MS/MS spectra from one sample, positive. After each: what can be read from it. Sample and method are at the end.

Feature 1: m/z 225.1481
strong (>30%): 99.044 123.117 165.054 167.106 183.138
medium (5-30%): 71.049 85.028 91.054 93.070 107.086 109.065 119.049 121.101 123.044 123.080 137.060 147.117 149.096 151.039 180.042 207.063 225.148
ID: C13H21O3+; most likely C13H20O3 as [M+H]+. No structure assigned. Confidence 0.92. RT = 2.3 min.
Peaks: 225.148 C13H21O3+ (precursor) | 183.138 C11H19O2+ (C2H2O lost) | 167.106 C10H15O2+ (C3H6O lost) | 149.096 C10H13O+ (C3H8O2 lost) | 147.117 C11H15+ (C2H6O3 lost) | 137.060 C8H9O2+ (C5H12O lost) | 123.117 C9H15+ (C4H6O3 lost) | 123.080 C8H11O+ (C5H10O2 lost) | 123.044 C7H7O2+ (C6H14O lost) | 121.101 C9H13+ (C4H8O3 lost) | 119.049 C8H7O+ (C5H14O2 lost) | 109.065 C7H9O+ (C6H12O2 lost) | 107.086 C8H11+ (C5H10O3 lost) | 99.044 C5H7O2+ (C8H14O lost) | 93.070 C7H9+ (C6H12O3 lost) | 91.054 C7H7+ (C6H14O3 lost) | 85.028 C4H5O2+ (C9H16O lost) | 71.049 C4H7O+ (C9H14O2 lost)

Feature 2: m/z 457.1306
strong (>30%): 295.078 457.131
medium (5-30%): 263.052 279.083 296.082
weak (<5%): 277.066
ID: Level 3: related to the [M+Na]+ ion of oleoside dimethyl ester, CC=C1C(OC2OC(CO)C(O)C(O)C2O)OC=C(C(=O)OC)C1CC(=O)OC, with +O (+15.9949 Da). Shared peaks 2, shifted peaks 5. So [M+Na]+ of C18H26O12. Most simply an extra oxygen (hydroxylated or oxidized form), position undetermined. The scaffold is a hypothesis. RT = 2.3 min.
Peaks: 457.131 C18H26NaO12+ (precursor) | 295.078 C12H16NaO7+ (C6H10O5 lost) | 279.083 C12H16NaO6+ (C6H10O6 lost) | 263.052 C11H12NaO6+ (C7H14O6 lost)

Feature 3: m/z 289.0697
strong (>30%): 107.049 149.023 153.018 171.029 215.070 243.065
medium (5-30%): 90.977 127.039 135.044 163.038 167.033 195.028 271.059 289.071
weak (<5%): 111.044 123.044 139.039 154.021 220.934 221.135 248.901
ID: Neutral formula C15H12O6 ([M+H]+); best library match Dihydrokaempferol, SMILES O=C1c2c(O)cc(O)cc2OC(c2ccc(O)cc2)C1O. Class: Flavonoids. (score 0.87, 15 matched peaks). RT = 2.3 min.
Peaks: 289.071 C15H13O6+ (precursor) | 271.059 C15H11O5+ (H2O lost) | 243.065 C14H11O4+ (CH2O2 lost) | 215.070 C13H11O3+ (C2H2O3 lost) | 195.028 C9H7O5+ (C6H6O lost) | 167.033 C8H7O4+ (C7H6O2 lost) | 163.038 C9H7O3+ (C6H6O3 lost) | 153.018 C7H5O4+ (C8H8O2 lost) | 149.023 C8H5O3+ (C7H8O3 lost) | 139.039 C7H7O3+ (C8H6O3 lost) | 135.044 C8H7O2+ (C7H6O4 lost) | 127.039 C6H7O3+ (C9H6O3 lost) | 123.044 C7H7O2+ (C8H6O4 lost) | 111.044 C6H7O2+ (C9H6O4 lost) | 107.049 C7H7O+ (C8H6O5 lost)

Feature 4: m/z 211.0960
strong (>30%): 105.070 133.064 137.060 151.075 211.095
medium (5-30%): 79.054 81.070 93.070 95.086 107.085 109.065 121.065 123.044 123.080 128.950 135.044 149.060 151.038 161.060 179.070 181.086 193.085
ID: Composition C11H15O4+; not identified further. Confidence 1.00. RT = 2.4 min.
Peaks: 211.095 C11H15O4+ (precursor) | 193.085 C11H13O3+ (H2O lost) | 181.086 C10H13O3+ (CH2O lost) | 179.070 C10H11O3+ (CH4O lost) | 161.060 C10H9O2+ (CH6O2 lost) | 151.075 C9H11O2+ (C2H4O2 lost) | 151.038 C8H7O3+ (C3H8O lost) | 149.060 C9H9O2+ (C2H6O2 lost) | 137.060 C8H9O2+ (C3H6O2 lost) | 135.044 C8H7O2+ (C3H8O2 lost) | 133.064 C9H9O+ (C2H6O3 lost) | 123.080 C8H11O+ (C3H4O3 lost) | 123.044 C7H7O2+ (C4H8O2 lost) | 121.065 C8H9O+ (C3H6O3 lost) | 109.065 C7H9O+ (C4H6O3 lost) | 107.085 C8H11+ (C3H4O4 lost) | 105.070 C8H9+ (C3H6O4 lost) | 95.086 C7H11+ (C4H4O4 lost) | 93.070 C7H9+ (C4H6O4 lost) | 81.070 C6H9+ (C5H6O4 lost) | 79.054 C6H7+ (C5H8O4 lost)

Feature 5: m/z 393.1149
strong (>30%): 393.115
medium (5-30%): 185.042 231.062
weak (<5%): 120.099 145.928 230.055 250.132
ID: C17H22NaO9+; most likely C17H22O9 as [M+Na]+. No structure assigned. Class: Organooxygen compounds. Confidence 0.98. RT = 2.5 min.
Peaks: 393.115 C17H22NaO9+ (precursor) | 231.062 C11H12NaO4+ (C6H10O5 lost) | 230.055 C11H11NaO4+• | 185.042 C6H10NaO5+

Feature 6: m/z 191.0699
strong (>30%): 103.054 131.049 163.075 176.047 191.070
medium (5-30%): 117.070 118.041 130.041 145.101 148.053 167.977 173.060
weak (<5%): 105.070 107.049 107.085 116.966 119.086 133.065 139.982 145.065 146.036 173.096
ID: Composition C11H11O3+; not identified further. Confidence 1.00. RT = 2.5 min.
Peaks: 191.070 C11H11O3+ (precursor) | 176.047 C10H8O3+• | 173.060 C11H9O2+ (H2O lost) | 163.075 C10H11O2+ (CO lost) | 148.053 C9H8O2+• | 145.065 C10H9O+ (CH2O2 lost) | 133.065 C9H9O+ (C2H2O2 lost) | 131.049 C9H7O+ (C2H4O2 lost) | 130.041 C9H6O+• | 119.086 C9H11+ (C2O3 lost) | 118.041 C8H6O+• | 117.070 C9H9+ (C2H2O3 lost) | 107.085 C8H11+ (C3O3 lost) | 107.049 C7H7O+ (C4H4O2 lost) | 105.070 C8H9+ (C3H2O3 lost) | 103.054 C8H7+ (C3H4O3 lost)

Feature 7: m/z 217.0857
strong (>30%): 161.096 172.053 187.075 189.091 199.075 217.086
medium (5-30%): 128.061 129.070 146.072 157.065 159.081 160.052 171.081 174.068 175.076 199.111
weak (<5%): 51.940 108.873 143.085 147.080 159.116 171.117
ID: Composition C13H13O3+; not identified further. Confidence 1.00. RT = 2.5 min.
Peaks: 217.086 C13H13O3+ (precursor) | 199.075 C13H11O2+ (H2O lost) | 189.091 C12H13O2+ (CO lost) | 187.075 C12H11O2+ (CH2O lost) | 175.076 C11H11O2+ (C2H2O lost) | 172.053 C11H8O2+• | 171.081 C12H11O+ (CH2O2 lost) | 161.096 C11H13O+ (C2O2 lost) | 160.052 C10H8O2+• | 159.081 C11H11O+ (C2H2O2 lost) | 157.065 C11H9O+ (C2H4O2 lost) | 147.080 C10H11O+ (C3H2O2 lost) | 143.085 C11H11+ (C2H2O3 lost) | 129.070 C10H9+ (C3H4O3 lost)

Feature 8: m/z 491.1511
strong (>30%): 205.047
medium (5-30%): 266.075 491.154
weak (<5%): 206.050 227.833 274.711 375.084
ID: C22H28NaO11+; most likely C22H28O11 as [M+Na]+. No structure assigned. Confidence 0.95. RT = 2.5 min.
Possible structures for C22H28O11 [M+Na]+ (probability): COc1cc(C(=O)C(CO)Oc2c(OC)cc(C(O)C(O)CO)cc2OC)cc(OC)c1O (in silico) 19% | something else 81%
Peaks: 491.154 C22H28NaO11+ (precursor) | 266.075 C11H15NaO6+• | 205.047 C9H10NaO4+

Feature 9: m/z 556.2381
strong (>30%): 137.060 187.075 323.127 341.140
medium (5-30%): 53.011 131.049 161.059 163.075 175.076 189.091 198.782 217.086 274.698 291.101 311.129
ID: COc1cc(C(O)C2COC(c3ccc(OC4OC(CO)C(O)C(O)C4O)c(OC)c3)C2CO)ccc1O or a close isomer (C26H34O12, [M+NH4]+). Class: Lignan glycosides. Confidence 0.93. RT = 2.6 min.
Possible structures for C26H34O12 [M+NH4]+ (probability): olivil 4-O-glucopyranoside, COc1cc(CC2(O)COC(c3ccc(OC4OC(CO)C(O)C(O)C4O)c(OC)c3)C2CO)ccc1O 8% | COc1cc(C(O)C2COC(c3ccc(OC4OC(CO)C(O)C(O)C4O)c(OC)c3)C2CO)ccc1O 8% | Olivil 4'-O-glucoside, COc1cc(C2OCC(O)(Cc3ccc(OC4OC(CO)C(O)C(O)C4O)c(OC)c3)C2CO)ccc1O 6% | COc1cc2c(cc1O)CC(O)(CO)C(CO)C2c1ccc(OC2OC(CO)C(O)C(O)C2O)c(OC)c1 5% | Tanegoside (Not validated), COc1cc(C2OCC(C(OC3OC(CO)C(O)C(O)C3O)c3ccc(O)c(OC)c3)C2CO)ccc1O 4% | something else 69%
Peaks: 291.101 C19H15O3+ | 217.086 C13H13O3+ | 189.091 C12H13O2+ | 187.075 C12H11O2+ | 175.076 C11H11O2+ | 163.075 C10H11O2+ | 137.060 C8H9O2+ | 131.049 C9H7O+

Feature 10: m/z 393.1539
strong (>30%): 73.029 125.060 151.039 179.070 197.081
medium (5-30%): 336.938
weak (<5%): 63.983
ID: Composition C20H25O8+; not identified further. Class: Organooxygen compounds. Confidence 1.00. RT = 2.6 min.
Peaks: 197.081 C10H13O4+ (C10H12O4 lost) | 179.070 C10H11O3+ | 151.039 C8H7O3+ | 125.060 C7H9O2+ | 73.029 C3H5O2+

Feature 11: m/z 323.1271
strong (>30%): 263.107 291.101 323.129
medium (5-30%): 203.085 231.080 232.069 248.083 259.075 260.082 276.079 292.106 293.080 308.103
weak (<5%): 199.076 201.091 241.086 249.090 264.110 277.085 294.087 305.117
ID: Composition C20H19O4+; not identified further. Confidence 1.00. RT = 2.6 min.
Peaks: 323.129 C20H19O4+ (precursor) | 308.103 C19H16O4+• | 293.080 C18H13O4+ (C2H6 lost) | 291.101 C19H15O3+ (CH4O lost) | 276.079 C18H12O3+• | 263.107 C18H15O2+ (C2H4O2 lost) | 259.075 C18H11O2+ (C2H8O2 lost) | 248.083 C17H12O2+• | 231.080 C17H11O+ (C3H8O3 lost) | 203.085 C16H11+ (C4H8O4 lost)

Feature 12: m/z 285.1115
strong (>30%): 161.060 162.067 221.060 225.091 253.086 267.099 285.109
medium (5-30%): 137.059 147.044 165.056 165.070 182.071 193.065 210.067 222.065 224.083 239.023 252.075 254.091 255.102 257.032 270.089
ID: No annotation. RT = 2.7 min

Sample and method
Acquired on: Q Exactive
Preparation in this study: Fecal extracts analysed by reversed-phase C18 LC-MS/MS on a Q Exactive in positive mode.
Run type: medium control
Title: ONR Primary - Rat - fecal
